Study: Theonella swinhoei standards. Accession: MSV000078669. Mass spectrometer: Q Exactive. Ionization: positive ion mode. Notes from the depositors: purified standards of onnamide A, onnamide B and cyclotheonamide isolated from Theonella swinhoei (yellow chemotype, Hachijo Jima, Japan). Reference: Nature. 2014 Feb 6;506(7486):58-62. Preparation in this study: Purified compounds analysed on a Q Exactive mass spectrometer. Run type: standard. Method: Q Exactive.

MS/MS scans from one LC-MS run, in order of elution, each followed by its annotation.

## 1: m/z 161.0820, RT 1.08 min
strong (>30%): 68.050 [C4H6N+] 93.045 [C5H5N2+] 120.056 [C6H6N3+] 161.082 [C8H9N4+ precursor]
medium (5-30%): 54.035 [C3H4N+] 67.030 [C3H3N2+] 69.034 69.045 [C3H5N2+] 70.066 72.045 79.030 [C4H3N2+] 88.040 95.061 [C5H7N2+] 96.045 100.040 111.055 114.055 116.071 119.061 [C7H7N2+] 121.064 [C6H7N3+•] 134.071 [C7H8N3+]
weak (<5%): 102.055 107.060 [C6H7N2+] 108.056 [C5H6N3+] 115.087 116.034 117.055 131.974
ID: Ion formula C8H9N4+; adduct and structure open.

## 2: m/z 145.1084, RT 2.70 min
strong (>30%): 86.060 [C4H8NO+] 128.082 [C5H10N3O+] 145.108 [C5H13N4O+ precursor]
medium (5-30%): 60.056 79.018 84.960 88.024 100.076 121.966
weak (<5%): 56.966 57.034 81.070 85.029 87.064 100.112 102.971 118.065 122.019 123.964
ID: C5H13N4O+; most likely C5H12N4O as [M+H]+. No structure assigned.
Chance of each structure for C5H12N4O [M+H]+: 0.47 4-guanidinobutanamide, NC(=O)CCCN=C(N)N; 0.06 4-(hydrazinylmethylideneamino)butanamide, NN=CNCCCC(N)=O; 0.04 N-[3-(diaminomethylideneamino)propyl]formamide, NC(N)=NCCCNC=O; 0.43 not listed

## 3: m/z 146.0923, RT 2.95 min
strong (>30%): 87.044 [C4H7O2+] 146.092 [C5H12N3O2+ precursor]
medium (5-30%): 60.056 86.060 [C4H8NO+] 100.076 104.071 [C4H10NO2+] 121.966 128.082 [C5H10N3O+]
weak (<5%): 57.034 84.960 85.029 88.048 100.112 101.060 111.056 [C5H7N2O+] 122.019 123.964 129.065
ID: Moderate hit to 4-guanidinobutanoic acid, N=C(N)NCCCC(=O)O; C5H11N3O2 as [M+H]+. The formula is firmer than the structure. Compound class: Organic acids and derivatives > Carboxylic acids and derivatives.

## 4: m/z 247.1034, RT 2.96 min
strong (>30%): 70.066 [C4H8N+] 116.071 [C5H10NO2+] 144.065 [C6H10NO3+] 158.092 [C6H12N3O2+] 175.119 [C6H15N4O2+]
medium (5-30%): 60.056 71.050 [C4H7O+] 72.081 [C4H10N+] 88.076 [C4H10NO+] 98.060 [C5H8NO+] 100.076 [C5H10NO+] 112.087 [C5H10N3+] 115.087 [C5H11N2O+] 118.086 [C5H12NO2+] 124.087 [C6H10N3+] 130.098 [C5H12N3O+] 143.081 [C6H11N2O2+] 145.069 161.092 [C6H13N2O3+] 181.997 186.087 [C7H12N3O3+] 203.114 [C7H15N4O3+] 231.108
weak (<5%): 117.074 137.013 155.977 176.122 183.972
ID: C8H15N4O5+; most likely C8H14N4O5 as [M+H]+. No structure assigned. Class: Carboxylic acids and derivatives.
Chance of each structure for C8H14N4O5 [M+H]+: 0.41 5-carbamimidamido-2-(oxaloamino)pentanoic acid, N=C(N)NCCCC(NC(=O)C(=O)O)C(=O)O; 0.59 not listed

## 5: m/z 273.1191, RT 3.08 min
strong (>30%): 70.066 [C4H8N+] 170.081 [C8H12NO3+] 214.071 [C9H12NO5+] 273.119 [C10H17N4O5+ precursor]
medium (5-30%): 71.050 [C4H7O+] 72.081 [C4H10N+] 95.061 [C5H7N2+] 112.087 [C5H10N3+] 113.071 [C5H9N2O+] 115.087 [C5H11N2O+] 116.034 [C4H6NO3+] 128.034 [C5H6NO3+] 139.050 [C6H7N2O2+] 143.045 [C5H7N2O3+] 143.081 [C6H11N2O2+] 168.065 [C8H10NO3+] 171.075 175.119 [C6H15N4O2+] 186.076 195.076 [C9H11N2O3+] 212.951 213.087 [C9H13N2O4+] 215.072 242.113 256.092
weak (<5%): 60.082 99.008 [C4H3O3+] 114.103
ID: C10H17N4O5+; most likely C10H16N4O5 as [M+H]+. No structure assigned. Class: Carboxylic acids and derivatives.

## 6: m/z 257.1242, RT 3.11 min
strong (>30%): 70.066 [C4H8N+] 112.087 [C5H10N3+] 154.086 [C8H12NO2+] 198.076 [C9H12NO4+] 257.124 [C10H17N4O4+ precursor]
medium (5-30%): 71.050 [C4H7O+] 72.081 [C4H10N+] 83.013 [C4H3O2+] 100.040 [C4H6NO2+] 112.039 [C5H6NO2+] 136.076 [C8H10NO+] 151.086 [C8H11N2O+] 152.070 [C8H10NO2+] 179.081 [C9H11N2O2+] 180.065 [C9H10NO3+] 197.092 [C9H13N2O3+] 199.080
weak (<5%): 69.034 69.071 71.069 95.061 113.071 128.951 146.961 155.089 194.092 215.103 240.098
ID: C10H17N4O4+; most likely C10H16N4O4 as [M+H]+. No structure assigned. Class: Carboxylic acids and derivatives.

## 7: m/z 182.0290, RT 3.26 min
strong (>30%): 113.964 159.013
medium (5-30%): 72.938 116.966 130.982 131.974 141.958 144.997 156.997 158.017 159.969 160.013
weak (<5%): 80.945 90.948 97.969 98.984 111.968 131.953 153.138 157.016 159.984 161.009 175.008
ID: Not annotated.

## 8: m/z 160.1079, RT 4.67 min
strong (>30%): 101.060 [C5H9O2+] 160.108 [C6H14N3O2+ precursor]
medium (5-30%): 55.935 59.050 [C3H7O+] 86.061 [C4H8NO+] 100.076 [C5H10NO+] 113.964 118.086 [C5H12NO2+] 128.082 [C5H10N3O+] 128.951 137.987 138.986 146.961
weak (<5%): 72.938 78.950 88.969 101.950 102.063 114.971 131.974 135.945 158.096 158.152
ID: C6H14N3O2+; most likely C6H13N3O2 as [M+H]+. No structure assigned. Class: Carboxylic acids and derivatives.
Chance of each structure for C6H13N3O2 [M+H]+: 0.14 Guanidinobutyric acid methyl ester, COC(=O)CCCNC(=N)N; 0.86 not listed

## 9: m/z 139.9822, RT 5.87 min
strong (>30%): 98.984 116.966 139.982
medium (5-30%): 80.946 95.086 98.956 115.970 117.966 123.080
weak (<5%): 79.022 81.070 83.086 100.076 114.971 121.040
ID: No confident match or formula.

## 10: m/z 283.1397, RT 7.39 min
strong (>30%): 70.066 [C4H8N+] 109.029 [C6H5O2+] 112.087 [C5H10N3+] 158.092 [C6H12N3O2+] 180.101 223.107 224.091 283.139 [C12H19N4O4+ precursor]
medium (5-30%): 71.050 [C4H7O+] 72.081 [C4H10N+] 81.034 [C5H5O+] 95.061 [C5H7N2+] 97.077 [C5H9N2+] 113.071 [C5H9N2O+] 114.103 [C5H12N3+] 115.087 [C5H11N2O+] 116.071 [C5H10NO2+] 126.055 [C6H8NO2+] 138.054 [C7H8NO2+] 159.076 [C6H11N2O3+] 175.119 [C6H15N4O2+] 177.102 [C10H13N2O+] 178.086 [C8H10N4O+•] 205.097 [C11H13N2O2+] 220.108 [C11H14N3O2+] 221.093 [C11H13N2O3+] 225.095 266.112
ID: C12H19N4O4+; most likely C12H18N4O4 as [M+H]+. No structure assigned. Class: Carboxylic acids and derivatives.
Chance of each structure for C12H18N4O4 [M+H]+: 0.07 N=C(N)NCCCC(NC(=O)Cc1ccco1)C(=O)O (in silico); 0.03 N=C(N)NCCCC(NC(=O)C=CC=CC=O)C(=O)O (in silico); 0.90 not listed

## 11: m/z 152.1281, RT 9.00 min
strong (>30%): 59.050 [C3H7O+]
medium (5-30%): 117.091 [C6H13O2+]
weak (<5%): 60.053 88.005 89.002 89.060 97.010 107.086 135.102
ID: C6H18NO3+; most likely C6H14O3 as [M+NH4]+. No structure assigned. Class: Organooxygen compounds.

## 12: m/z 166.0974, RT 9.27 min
strong (>30%): 124.087 [C6H10N3+]
medium (5-30%): 84.960 125.071 [C6H9N2O+] 125.090 166.097 [C8H12N3O+ precursor]
weak (<5%): 84.045 102.970 107.061 148.086 150.066
ID: C8H12N3O+; most likely C8H11N3O as [M+H]+. No structure assigned. Class: Organonitrogen compounds.
Chance of each structure for C8H11N3O [M+H]+: 0.05 N-(4,6-dimethylpyrimidin-2-yl)acetamide, CC(=O)Nc1nc(C)cc(C)n1; 0.05 N-(2,5-dimethylpyrimidin-4-yl)acetamide, CC(=O)Nc1nc(C)ncc1C (in silico); 0.90 not listed

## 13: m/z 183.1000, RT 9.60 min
strong (>30%): 81.070 [C6H9+] 95.086 [C7H11+] 119.086 [C9H11+] 123.080 [C8H11O+] 125.060 [C7H9O2+] 147.080 [C10H11O+]
medium (5-30%): 67.055 [C5H7+] 81.034 [C5H5O+] 93.070 [C7H9+] 97.065 [C6H9O+] 98.984 99.044 [C5H7O2+] 101.950 105.070 [C8H9+] 109.101 [C8H13+] 113.964 120.089 124.084 131.974 137.096 [C9H13O+] 165.090 [C10H13O2+] 183.100 [C10H15O3+ precursor]
weak (<5%): 72.938 84.960 91.055 [C7H7+] 95.049 [C6H7O+] 96.089 159.969
ID: Ion formula C10H15O3+; adduct and structure open.

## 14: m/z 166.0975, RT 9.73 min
strong (>30%): 124.087 [C6H10N3+]
medium (5-30%): 84.960 125.071 [C6H9N2O+] 125.090 166.097 [C8H12N3O+ precursor]
weak (<5%): 83.061 84.045 [C4H6NO+] 107.061 148.087 [C8H10N3+]
ID: C8H12N3O+; most likely C8H11N3O as [M+H]+. No structure assigned. Class: Organonitrogen compounds.
Chance of each structure for C8H11N3O [M+H]+: 0.05 N-(4,6-dimethylpyrimidin-2-yl)acetamide, CC(=O)Nc1nc(C)cc(C)n1; 0.05 N-(2,5-dimethylpyrimidin-4-yl)acetamide, CC(=O)Nc1nc(C)ncc1C (in silico); 0.90 not listed

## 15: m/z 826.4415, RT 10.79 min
strong (>30%): 70.066 [C4H8N+] 112.087 [C5H10N3+] 158.092 [C6H12N3O2+] 163.075 [C10H11O2+] 175.119 [C6H15N4O2+] 181.085 499.253 517.264 549.290 566.318 567.302 640.318
medium (5-30%): 123.080 [C8H11O+] 125.096 [C8H13O+] 135.080 [C9H11O+] 153.090 [C9H13O2+] 180.101 [C10H14NO2+] 285.154 453.269 500.250 518.267 531.281 550.293 562.285 568.304 641.319 764.404 794.415
ID: C39H64N5O14+; most likely C39H63N5O14 as [M+H]+. No structure assigned. Class: Carboxylic acids and derivatives.

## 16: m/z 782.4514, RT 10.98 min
strong (>30%): 70.066 [C4H8N+] 158.092 [C6H12N3O2+] 175.119 [C6H15N4O2+] 181.086 [C10H13O3+] 503.284
medium (5-30%): 87.079 95.086 [C7H11+] 107.049 [C7H7O+] 107.086 [C8H11+] 112.087 [C5H10N3+] 116.071 [C5H10NO2+] 123.080 [C8H11O+] 125.096 [C8H13O+] 133.065 [C9H9O+] 135.080 [C9H11O+] 147.080 [C10H11O+] 153.091 [C9H13O2+] 163.075 [C10H11O2+] 365.217 421.280 [C21H41O8+] 485.275 501.269 518.297 519.294 [C24H43N2O10+] 520.312 521.302 [C19H45N4O12+] 564.302 718.396
ID: C38H64N5O12+; most likely C38H63N5O12 as [M+H]+. No structure assigned. Class: Carboxylic acids and derivatives.
Chance of each structure for C38H63N5O12 [M+H]+: 0.10 C=C1CC(OC)(C(O)C(=O)NC2OCOC3C2OC(CC(CCCC=CC=CC(=O)NC(CCCNC(=N)N)C(=O)O)OC)C(C)(C)C3OC)OC(C)C1C (in silico); 0.05 C=C1CC(OC)(C(O)C(=O)NC2OCOC3C2OC(CC(O)CCCCCC=CC=CC(=O)NC(CCCN=C(N)N)C(=O)O)C(C)(C)C3O)OC(C)C1C; 0.85 not listed

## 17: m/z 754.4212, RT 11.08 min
strong (>30%): 70.066 [C4H8N+] 158.092 [C6H12N3O2+] 163.075 [C10H11O2+] 175.119 [C6H15N4O2+] 181.086 [C10H13O3+] 459.257 [C18H39N2O11+] 491.284 508.313 509.296
medium (5-30%): 95.086 [C7H11+] 112.087 [C5H10N3+] 116.070 [C5H10NO2+] 121.065 [C8H9O+] 123.080 [C8H11O+] 125.096 [C8H13O+] 133.065 [C9H9O+] 135.080 [C9H11O+] 153.091 [C9H13O2+] 180.101 [C8H12N4O+•] 182.088 302.174 492.287 510.299 582.313 [C27H44N5O9+] 583.305 706.395 736.408 754.422 [C36H60N5O12+ precursor]
ID: C36H60N5O12+; most likely C36H59N5O12 as [M+H]+. No structure assigned. Class: Carboxylic acids and derivatives.

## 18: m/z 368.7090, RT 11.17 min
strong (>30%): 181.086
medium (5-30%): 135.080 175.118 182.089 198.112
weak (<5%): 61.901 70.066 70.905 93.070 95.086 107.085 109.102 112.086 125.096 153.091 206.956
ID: Unknown.

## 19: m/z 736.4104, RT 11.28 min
strong (>30%): 158.092 175.119 [C6H15N4O2+] 181.085 [C8H11N3O2+•] 459.257 [C18H39N2O11+] 491.285 508.312 [C24H46NO10+] 509.307
medium (5-30%): 60.056 70.066 [C4H8N+] 79.055 [C6H7+] 95.086 [C7H11+] 107.086 [C8H11+] 112.087 [C5H10N3+] 125.096 [C8H13O+] 133.065 [C9H9O+] 135.080 [C9H11O+] 163.075 [C10H11O2+] 182.089 198.111 302.173 395.264 416.254 [C23H34N3O4+] 441.245 [C18H37N2O10+] 460.261 492.288 510.301 582.309 [C33H44NO8+] 706.399
ID: C36H58N5O11+; most likely C36H57N5O11 as [M+H]+. No structure assigned. Class: Carboxylic acids and derivatives.

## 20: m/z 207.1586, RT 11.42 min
strong (>30%): 89.060 [C4H9O2+]
medium (5-30%): 55.055 [C4H7+] 57.071 [C4H9+] 101.096 [C6H13O+] 133.086 [C6H13O3+]
weak (<5%): 83.086 90.063
ID: Triethylene glycol monobutyl ether, CCCCOCCOCCOCCO; C10H22O4, [M+H]+. No standard was run. Class: Organooxygen compounds.
Chance of each structure for C10H22O4 [M+H]+: 0.91 Triethylene glycol monobutyl ether, CCCCOCCOCCOCCO; 0.09 not listed

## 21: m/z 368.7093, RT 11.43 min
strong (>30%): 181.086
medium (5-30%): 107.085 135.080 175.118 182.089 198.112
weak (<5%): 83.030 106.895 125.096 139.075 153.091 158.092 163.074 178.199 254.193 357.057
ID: No confident match or formula.

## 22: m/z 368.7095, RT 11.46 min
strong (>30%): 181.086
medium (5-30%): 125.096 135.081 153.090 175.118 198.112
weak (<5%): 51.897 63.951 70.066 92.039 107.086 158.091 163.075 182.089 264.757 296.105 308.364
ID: Not annotated.
